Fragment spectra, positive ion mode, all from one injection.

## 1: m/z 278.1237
10-100% | 100.0761 [C5H10NO+]	112.0763 [C6H10NO+]	116.0709 [C5H10NO2+]	128.0707 [C6H10NO2+]	154.0863 [C8H12NO2+]	196.0968 [C10H14NO3+ (CH6O4 lost)]	214.1074 [C10H16NO4+ (CH2O2 + H2O lost)]	216.1225 [C10H18NO4+ (CH2O3 lost)]	232.1181 [C10H18NO5+ (CH2O2 lost)]	242.1022 [C11H16NO5+ (2 H2O lost)]	260.1129 [C11H18NO6+ (H2O lost)]
0-10% | 70.0671	84.0814 [C5H10N+]	97.0289 [C5H5O2+]	110.0604 [C6H8NO+]	127.0391 [C6H7O3+]	129.0744	140.0714 [C7H10NO2+]	142.0864 [C7H12NO2+]	180.1022 [C10H14NO2+ (CH6O5 lost)]	198.0760 [C9H12NO4+ (C2H8O3 lost)]	198.1131 [C10H16NO3+ (CH4O4 lost)]	200.0927 [C9H14NO4+ (C2H6O3 lost)]	215.1110	233.1223	243.1056	244.1162	261.1161
-> Ion C11H20NO7+, likely [M+H]+ of C11H19NO7; structure open. Confidence 0.98. Retention time: 17 s.
Structure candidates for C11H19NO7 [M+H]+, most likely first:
- O=C(CN1CCCC1C(=O)O)C(O)C(O)C(O)CO (0.25)
- O=C(O)C1CCCN1CC1(O)OCC(O)C(O)C1O (0.12)
- N-(1-Deoxy-1-fructosyl)proline, O=C(O)C1CCCN1CC1(O)OC(CO)C(O)C1O (0.07)
- O=C(O)C1CCCN1C1C(O)OC(CO)C(O)C1O (0.05)
- other (0.51)

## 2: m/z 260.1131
10-100% | 96.0448 [C5H6NO+]	97.0291 [C5H5O2+]	100.0767 [C5H10NO+]	104.1080 [C5H14NO+]	110.0603 [C6H8NO+]	112.0765 [C6H10NO+]	124.9994	128.0710 [C6H10NO2+]	154.0858 [C8H12NO2+]	184.0730 [C9H12O4+•]	196.0973 [C10H14NO3+ (CH2O2 + H2O lost)]	198.1116 [C10H16NO3+ (CH2O3 lost)]	214.1067 [C10H16NO4+ (CH2O2 lost)]	216.1236 [C10H18NO4+ (CO2 lost)]	232.1182 [C10H18NO5+ (CO lost)]	242.1031 [C11H16NO5+ (H2O lost)]	258.0988	260.1147 [C11H18NO6+ (precursor)]
0-10% | 84.0825	86.0975 [C5H12N+]	116.0713 [C5H10NO2+]	126.0551 [C6H8NO2+]	140.0683	142.0860 [C7H12NO2+]	150.0932	154.0495 [C7H8NO3+]	180.1015 [C10H14NO2+ (CH4O4 lost)]	215.1100
-> The ion is C11H18NO6+. Confidence 0.99. Retention time: 18 s.

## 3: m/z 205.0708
10-100% | 81.0343 [C5H5O+]	85.0294 [C4H5O2+]	97.0291 [C5H5O2+]	99.0450 [C5H7O2+]	109.0288 [C6H5O2+ (C2H8O4 lost)]	127.0397 [C6H7O3+ (C2H6O3 lost)]
0-10% | 69.0348	98.0327	110.0333	115.0379	145.0500 [C6H9O4+ (C2H4O2 lost)]
-> The ion is C8H13O6+. Confidence 1.00. Retention time: 19 s.
Structure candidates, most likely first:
- CC(=O)OC(CO)C(O)C(O)C(O)C=O as [M+H-H2O]+ (0.16)
- CC(=O)OC1C(O)C2COC(O2)C1O as [M+H]+ (0.10)
- CC(=O)OC1C2OCC(O2)C(O)C1O as [M+H]+ (0.08)
- (2,4,5,6-tetrahydroxy-1-oxohexan-3-yl) acetate, CC(=O)OC(C(O)C=O)C(O)C(O)CO as [M+H-H2O]+ (0.07)
- CC(=O)OCC1OC(O)(CO)C(O)C1O as [M+H-H2O]+ (0.06)
- other (0.53)

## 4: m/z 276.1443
10-100% | 87.0326	128.1077 [C7H14NO+]	161.0685	212.1282 [C11H18NO3+ (CH2O2 + H2O lost)]	230.1389 [C11H20NO4+ (CH2O2 lost)]	258.1331 [C12H20NO5+ (H2O lost)]
0-10% | 85.0295	86.0972 [C5H12N+]	88.0405	97.0290 [C5H5O2+]	98.0969 [C6H12N+]	112.0394 [C5H6NO2+]	114.0554	127.0398 [C6H7O3+]	128.0713 [C6H10NO2+]	140.1084	143.0574	144.1019 [C7H14NO2+]	156.0660 [C7H10NO3+]	168.1023 [C9H14NO2+]	170.1180 [C9H16NO2+]	210.1114	214.1084 [C10H16NO4+ (C2H6O2 lost)]	231.1419	232.1180 [C10H18NO5+ (C2H4O lost)]	242.1019 [C11H16NO5+ (CH6O lost)]	260.1129 [C11H18NO6+ (CH4 lost)]	276.1441 [C12H22NO6+ (precursor)]
-> The ion is C12H22NO6+. Likely class: Carboxylic acids and derivatives. Confidence 1.00. Retention time: 23 s.

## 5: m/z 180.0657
10-100% | 94.0295 [C5H4NO+ (C4H6O2 lost)]	112.0395 [C5H6NO2+ (C4H4O lost)]	122.0230 [C6H4NO2+ (C3H6O lost)]	140.0343 [C6H6NO3+ (C3H4 lost)]	180.0653 [C9H10NO3+ (precursor)]
0-10% | 108.0453	113.0429
-> Ion C9H10NO3+, likely [M+H]+ of C9H9NO3; structure open. Likely class: Pyridines and derivatives. Confidence 0.81. Retention time: 25 s.

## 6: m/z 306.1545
10-100% | 109.0292 [C6H5O2+]	112.0759 [C6H10NO+]	127.0384 [C6H7O3+]	128.1078 [C7H14NO+]	144.1024 [C7H14NO2+]	156.1016 [C8H14NO2+]	196.0975 [C10H14NO3+]	214.1074 [C10H16NO4+ (C3H8O3 lost)]	226.1067 [C11H16NO4+ (C2H8O3 lost)]	242.1024 [C11H16NO5+ (C2H8O2 lost)]	270.1335 [C13H20NO5+ (2 H2O lost)]	271.1367	288.1440 [C13H22NO6+ (H2O lost)]
0-10% | 97.0286	128.0708 [C6H10NO2+]	140.0705	142.0861 [C7H12NO2+]	152.0712 [C8H10NO2+]	154.0866 [C8H12NO2+]	162.0917 [C10H12NO+]	179.0935	186.1133	198.1138 [C10H16NO3+]	215.1114	228.1231 [C11H18NO4+ (C2H6O3 lost)]	232.1176 [C10H18NO5+ (C3H6O2 lost)]	244.1183	289.1477
-> Ion C13H24NO7+, likely [M+H]+ of C13H23NO7; structure open. Likely class: Carboxylic acids and derivatives. Confidence 0.97. Retention time: 26 s.
Structure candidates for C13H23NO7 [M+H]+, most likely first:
- CCOC(=O)C1CCCN1CC(=O)C(O)C(O)C(O)CO (in silico) (0.15)
- CCOC(=O)C1CCCN1CC1(O)OC(CO)C(O)C1O (in silico) (0.03)
- CCOC(=O)C1CCCN1CC1(O)OCC(O)C(O)C1O (in silico) (0.03)
- other (0.79)

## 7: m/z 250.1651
10-100% | 176.0915 [C7H14NO4+ (C4H10O lost)]	214.1433 [C11H20NO3+ (2 H2O lost)]	232.1541 [C11H22NO4+ (H2O lost)]
0-10% | 85.0294	95.0603	97.0300	100.1131	107.0492	110.0718	116.0710	123.0460	127.0391	130.1240	135.0691	136.0768 [C8H10NO+]	140.0714	142.1237 [C8H16NO+]	144.0671	153.0549	154.1213	158.0816	158.1163	170.1172 [C9H16NO2+ (C2H8O3 lost)]	172.1335 [C9H18NO2+ (C2H6O3 lost)]	177.0938	196.1341	233.1561
-> Ion C11H24NO5+, likely [M+H]+ of C11H23NO5; structure open. Likely class: Organooxygen compounds. Confidence 0.97. Retention time: 29 s.
Structure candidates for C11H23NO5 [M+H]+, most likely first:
- 3,4,5,6-tetrahydroxy-2-(pentylamino)hexanal, CCCCCNC(C=O)C(O)C(O)C(O)CO (0.17)
- CC(C)CCNC(C=O)C(O)C(O)C(O)CO (in silico) (0.06)
- CC(C)CCNCC1OC(O)(CO)C(O)C1O (0.04)
- other (0.73)

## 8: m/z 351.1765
10-100% | 86.0984	127.0385 [C6H7O3+]	128.1078 [C7H14NO+]	154.0503 [C7H8NO3+]	164.1070 [C10H14NO+]	189.1238 [C8H17N2O3+]	194.1169 [C11H16NO2+]	202.0712 [C8H12NO5+]	212.1281 [C11H18NO3+]	230.1383 [C11H20NO4+]	231.1424	267.1342 [C13H19N2O4+ (CH8O4 lost)]	268.1368	297.1440 [C14H21N2O5+ (3 H2O lost)]	315.1560 [C14H23N2O6+ (2 H2O lost)]
0-10% | 85.0297	130.0501 [C5H8NO3+]	138.0542 [C7H8NO2+]	144.0653 [C6H10NO3+]	156.0658 [C7H10NO3+]	161.0675	168.1011 [C9H14NO2+]	196.1339 [C11H18NO2+]	207.1126 [C11H15N2O2+]	213.1315	234.1114 [C13H16NO3+]	242.1029 [C11H16NO5+]	333.1664 [C14H25N2O7+ (H2O lost)]
-> Ion C14H27N2O8+, likely [M+H]+ of C14H26N2O8; structure open. Likely class: Carboxylic acids and derivatives. Confidence 0.99. Retention time: 30 s.
Structure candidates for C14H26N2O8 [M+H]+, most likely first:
- CC(C)CC(NCC(=O)C(O)C(O)C(O)CO)C(=O)NCC(=O)O (in silico) (0.10)
- CCC(C)C(NCC(=O)C(O)C(O)C(O)CO)C(=O)NCC(=O)O (in silico) (0.04)
- other (0.86)

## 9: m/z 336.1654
10-100% | 86.0981	97.0279 [C5H5O2+]	98.0964 [C6H12N+]	125.0472 [C6H7NO2+•]	128.1074 [C7H14NO+]	137.0577	138.0543 [C7H8NO2+]	144.1007	145.0495 [C6H9O4+]	166.0953	194.1166 [C11H16NO2+]	203.0539 [C8H11O6+]	210.1129 [C11H16NO3+]	212.1270 [C11H18NO3+]	230.1382 [C11H20NO4+]	240.1258	254.1359	258.1332 [C12H20NO5+ (C2H6O3 lost)]	272.1490 [C13H22NO5+ (CH2O2 + H2O lost)]	300.1438 [C14H22NO6+ (2 H2O lost)]	318.1519
0-10% | 88.0397 [C3H6NO2+]	105.0704 [C8H9+]	130.0888	140.1087	164.1083	187.0620	213.1337
-> Ion C14H26NO8+, likely [M+H]+ of C14H25NO8; structure open. Likely class: Carboxylic acids and derivatives. Confidence 0.96. Retention time: 41 s.

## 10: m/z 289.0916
10-100% | 81.0333 [C5H5O+]	101.0233 [C4H5O3+]	109.0286 [C6H5O2+]	127.0395 [C6H7O3+]	167.0672
0-10% | 85.0280 [C4H5O2+]	95.0500 [C6H7O+]	97.0299	99.0447 [C5H7O2+]	114.0588	121.0645 [C8H9O+]	123.0426	124.0766	128.0421	128.0664	129.0541 [C6H9O3+]	135.0421	139.0360	142.0863	144.1037	149.0586	150.0919	178.0872	194.0814	198.1110	200.0685	244.0963	270.1288
-> The ion is C12H17O8+. Confidence 0.97. Retention time: 47 s.

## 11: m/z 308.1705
10-100% | 97.0293 [C5H5O2+]	114.0920 [C6H12NO+]	127.0403	130.1234 [C7H16NO+]	146.1171 [C7H16NO2+]	147.0432 [C9H7O2+]	150.0921 [C9H12NO+]	154.0869 [C8H12NO2+]	161.0668	173.0597	198.1125 [C10H16NO3+]	216.1232 [C10H18NO4+ (C3H8O3 lost)]	217.1270	219.0653	223.0569	224.1281 [C12H18NO3+ (CH8O4 lost)]	272.1490 [C13H22NO5+ (2 H2O lost)]	290.1597 [C13H24NO6+ (H2O lost)]
0-10% | 85.0299	109.0297	135.0452	137.0596 [C8H9O2+]	158.1180 [C8H16NO2+]	177.0531	180.1014 [C10H14NO2+]	191.0700 [C11H11O3+]	201.0557	220.0677
-> Ion C13H26NO7+, likely [M+H]+ of C13H25NO7; structure open. Likely class: Carboxylic acids and derivatives. Confidence 0.94. Retention time: 50 s.

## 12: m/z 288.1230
10-100% | 83.0503	109.0288 [C6H5O2+]	111.0450 [C6H7O2+]	178.0861 [C10H12NO2+]	286.1072
0-10% | 112.0487	127.0349	128.0730	131.0017	132.0863	143.1153	159.0675	160.0728	162.0908 [C10H12NO+]	179.0882	191.0264	198.0450	198.1134	201.0563	212.0676	228.1021	240.1023 [C15H14NO2+ (CH4O2 lost)]	244.0956	256.0916	258.1116 [C15H16NO3+ (CH2O lost)]	268.0934	269.1056	270.1083
-> Best formula C16H17NO4 as [M+H]+; not identified further. Retention time: 56 s.

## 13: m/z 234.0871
10-100% | 91.0544 [C7H7+]	95.0612 [C5H7N2+]	103.0547 [C8H7+]	118.0657 [C8H8N+]	119.0725 [C8H9N+•]	120.0808 [C8H10N+]	133.0757 [C8H9N2+]	143.0597 [C9H7N2+ (C2H5NO3 lost)]	160.0873 [C9H10N3+ (C2H2O3 lost)]	162.1028 [C9H12N3+ (C2O3 lost)]	172.1128	188.0823 [C10H10N3O+ (CH2O2 lost)]	190.1224	216.0768 [C11H10N3O2+ (H2O lost)]
0-10% | 83.0625	92.0500	96.0633	106.0672	107.0497 [C7H7O+]	109.0289 [C6H5O2+]	117.0570	131.0873	132.0665	134.0804	144.0645	161.0884	163.1060	234.0876 [C11H12N3O3+ (precursor)]
-> Ion C11H12N3O3+, likely [M+H]+ of C11H11N3O3; structure open. Confidence 0.88. Retention time: 58 s.

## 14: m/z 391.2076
10-100% | 164.1077 [C10H14NO+]	212.1271 [C11H18NO3+]	230.1385 [C11H20NO4+]	231.1420	307.1649 [C16H23N2O4+ (CH8O4 lost)]	309.1817 [C16H25N2O4+ (CH6O4 lost)]	355.1862 [C17H27N2O6+ (2 H2O lost)]
0-10% | 81.0327	86.0994	116.0710 [C5H10NO2+]	152.1046	168.1023 [C9H14NO2+]	170.0805	187.0244	194.1120	196.1323 [C11H18NO2+]	205.0404	210.1084	213.1337	229.1493	248.1495 [C11H22NO5+]	251.0436	257.1881	310.1864	337.1787	356.1873	357.2032	373.1973 [C17H29N2O7+ (H2O lost)]
-> Ion C17H31N2O8+, likely [M+H]+ of C17H30N2O8; structure open. Likely class: Carboxylic acids and derivatives. Confidence 0.92. Retention time: 67 s.
Structure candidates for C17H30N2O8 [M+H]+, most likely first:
- CC(C)CC(NCC(=O)C(O)C(O)C(O)CO)C(=O)N1CCCC1C(=O)O (in silico) (0.17)
- CCC(C)C(NCC(=O)C(O)C(O)C(O)CO)C(=O)N1CCCC1C(=O)O (in silico) (0.03)
- other (0.80)

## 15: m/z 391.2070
10-100% | 164.1074 [C10H14NO+]	170.0799	212.1289 [C11H18NO3+]	230.1378 [C11H20NO4+]	231.1453	248.1504 [C11H22NO5+]	307.1641 [C16H23N2O4+ (CH8O4 lost)]	309.1816 [C16H25N2O4+ (CH6O4 lost)]	355.1880 [C17H27N2O6+ (2 H2O lost)]
0-10% | 116.0684	128.1051	174.0773 [C7H12NO4+]	187.0285	194.1177 [C11H16NO2+]	196.1315	205.0366	213.1322	214.1441	216.1228 [C10H18NO4+]	229.1573	232.1458	242.1097	308.1685	337.1714	356.1920	357.2026	373.1986 [C17H29N2O7+ (H2O lost)]	391.2032 [C17H31N2O8+ (precursor)]
-> Ion C17H31N2O8+, likely [M+H]+ of C17H30N2O8; structure open. Likely class: Carboxylic acids and derivatives. Confidence 0.93. Retention time: 68 s.
Structure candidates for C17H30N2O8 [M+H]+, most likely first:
- CC(C)CC(NCC(=O)C(O)C(O)C(O)CO)C(=O)N1CCCC1C(=O)O (in silico) (0.17)
- CCC(C)C(NCC(=O)C(O)C(O)C(O)CO)C(=O)N1CCCC1C(=O)O (in silico) (0.03)
- other (0.80)

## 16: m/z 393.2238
10-100% | 150.0918 [C9H12NO+]	154.0864 [C8H12NO2+]	180.1034	182.1183 [C10H16NO2+]	198.1120 [C10H16NO3+]	212.1281 [C11H18NO3+]	216.1227 [C10H18NO4+]	230.1382 [C11H20NO4+]	309.1804 [C16H25N2O4+ (CH8O4 lost)]	339.1917 [C17H27N2O5+ (3 H2O lost)]	357.2023 [C17H29N2O6+ (2 H2O lost)]
0-10% | 86.0975	114.0923	116.0708	151.0955	156.1011 [C8H14NO2+]	164.1080 [C10H14NO+]	210.1119 [C11H16NO3+]	217.1266	231.1452	231.1705 [C11H23N2O3+]	258.1324 [C12H20NO5+]	263.1752 [C15H23N2O2+]	307.1635	310.1852	311.1965 [C16H27N2O4+ (CH6O4 lost)]	355.1855	375.2107 [C17H31N2O7+ (H2O lost)]
-> Ion C17H33N2O8+, likely [M+H]+ of C17H32N2O8; structure open. Likely class: Carboxylic acids and derivatives. Confidence 0.98. Retention time: 73 s.

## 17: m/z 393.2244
10-100% | 150.0914 [C9H12NO+]	164.1085	180.1017 [C10H14NO2+]	182.1176 [C10H16NO2+]	198.1124 [C10H16NO3+]	210.1137 [C11H16NO3+]	212.1282 [C11H18NO3+]	216.1234 [C10H18NO4+]	217.1267	230.1379 [C11H20NO4+]	231.1398	307.1666 [C16H23N2O4+ (CH10O4 lost)]	309.1810 [C16H25N2O4+ (CH8O4 lost)]	310.1845	339.1913 [C17H27N2O5+ (3 H2O lost)]	355.1862	357.1987
0-10% | 116.0711 [C5H10NO2+]	147.0455	151.0728	151.0958	154.0881	231.1698 [C11H23N2O3+]	242.1032	248.1466	258.1353 [C12H20NO5+]	373.1971	391.1606
-> Ion C17H33N2O8+, likely [M+H]+ of C17H32N2O8; structure open. Likely class: Carboxylic acids and derivatives. Confidence 0.95. Retention time: 87 s.

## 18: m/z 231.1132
10-100% | 130.0652 [C9H8N+ indolylmethyl (quinolinium)]	143.0731 [C10H9N+•]	144.0789	154.0653 [C11H8N+ (C2H7NO2 lost)]	156.0803 [C11H10N+ (C2H5NO2 lost)]	157.0900	158.0963 [C11H12N+ (C2H3NO2 lost)]	168.0808 [C12H10N+ (CH5NO2 lost)]
0-10% | 117.0559	118.0658 [C8H8N+]	129.0706	141.0696	142.0657 [C10H8N+ (C3H7NO2 lost)]	146.0595 [C9H8NO+ (C4H7NO lost)]	155.0700	159.0991	167.0736	169.0869	170.0971 [C12H12N+ (CH3NO2 lost)]	172.0757	188.0722	196.0775	214.0874 [C13H12NO2+ (NH3 lost)]
-> Neutral formula C13H14N2O2 ([M+H]+); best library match Tetrahydroharman-3-carboxylic acid, SMILES CC1NC(C(=O)O)Cc2c1[nH]c1ccccc21. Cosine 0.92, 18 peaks. Retention time: 109 s.

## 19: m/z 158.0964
10-100% | 115.0545 [C9H7+ (C2H5N lost)]	142.0647 [C10H8N+ (CH4 lost)]	143.0726 [C10H9N+•]	144.0771	158.0962 [C11H12N+ (precursor)]
0-10% | 116.0619	117.0575	128.0530	129.0709	130.0651 [C9H8N+ (C2H4 lost)]	141.0683	156.0797
-> The ion is C11H12N+. Possibly formed in the source. Confidence 1.00. Retention time: 111 s.

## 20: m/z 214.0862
10-100% | 154.0642	167.0729 [C12H9N+•]	168.0809 [C12H10N+ (CH2O2 lost)]	169.0851
0-10% | 130.0648 [C9H8N+ (C4H4O2 lost)]	144.0821	155.0727	170.0961	172.0740	196.0775
-> Ion C13H12NO2+, likely [M+H]+ of C13H11NO2; structure open. Confidence 0.95. Retention time: 112 s.
Structure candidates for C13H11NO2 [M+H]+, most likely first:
- 5-(1H-indol-3-yl)penta-2,4-dienoic acid, O=C(O)C=CC=Cc1c[nH]c2ccccc12 (0.05)
- 2-(3H-pyrrolo[1,2-a]indol-3-yl)acetic acid, O=C(O)CC1C=Cn2c1cc1ccccc12 (0.05)
- other (0.90)

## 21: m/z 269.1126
10-100% | 134.0967 [C9H12N+]	135.1021	160.0769	161.1055	178.0864 [C10H12NO2+ (C2H5NO3 lost)]	205.0986
0-10% | 124.0443	131.0027	132.0826	133.0871	149.0157	162.0914 [C10H12NO+]	179.0877	206.1012
-> Ion C12H17N2O5+, likely [M+H]+ of C12H16N2O5; structure open. Likely class: Carboxylic acids and derivatives. Confidence 0.93. Retention time: 117 s.
Structure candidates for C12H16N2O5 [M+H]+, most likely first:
- NC(CCCCn1c(C=O)ccc1C(=O)O)C(=O)O (in silico) (0.19)
- other (0.81)

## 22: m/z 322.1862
10-100% | 86.0978	127.0392	128.1057	160.1332 [C8H18NO2+]	161.0684	168.1029 [C9H14NO2+]	170.1173 [C9H16NO2+]	212.1288 [C11H18NO3+]	230.1388 [C11H20NO4+ (C3H8O3 lost)]	231.1399	238.1440 [C13H20NO3+ (CH8O4 lost)]	286.1643 [C14H24NO5+ (2 H2O lost)]	304.1757 [C14H26NO6+ (H2O lost)]
0-10% | 85.0293 [C4H5O2+]	87.0293	100.0397 [C4H6NO2+]	112.0373	129.1093	138.0556	140.1049	143.0558	144.1354	164.1063 [C10H14NO+]	172.1314	194.1154	213.1309	287.1696	305.1805
-> Level 3: related to the [M+H]+ ion of a known compound, CC(C)(C)C(N)C(=O)OCC(=O)C(O)C(O)C(O)CO, with +C2H4 (+28.0313 Da). Likely C14H27NO7, observed as [M+H]+. The scaffold is a hypothesis. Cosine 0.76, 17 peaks. Retention time: 149 s.

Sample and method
Source given for the study: food metagenome
Instrument: maXis
Run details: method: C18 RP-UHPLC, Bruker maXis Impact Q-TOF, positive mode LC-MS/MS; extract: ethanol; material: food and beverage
Title: Global Foodomics dataset 3500
Tags: food
MassIVE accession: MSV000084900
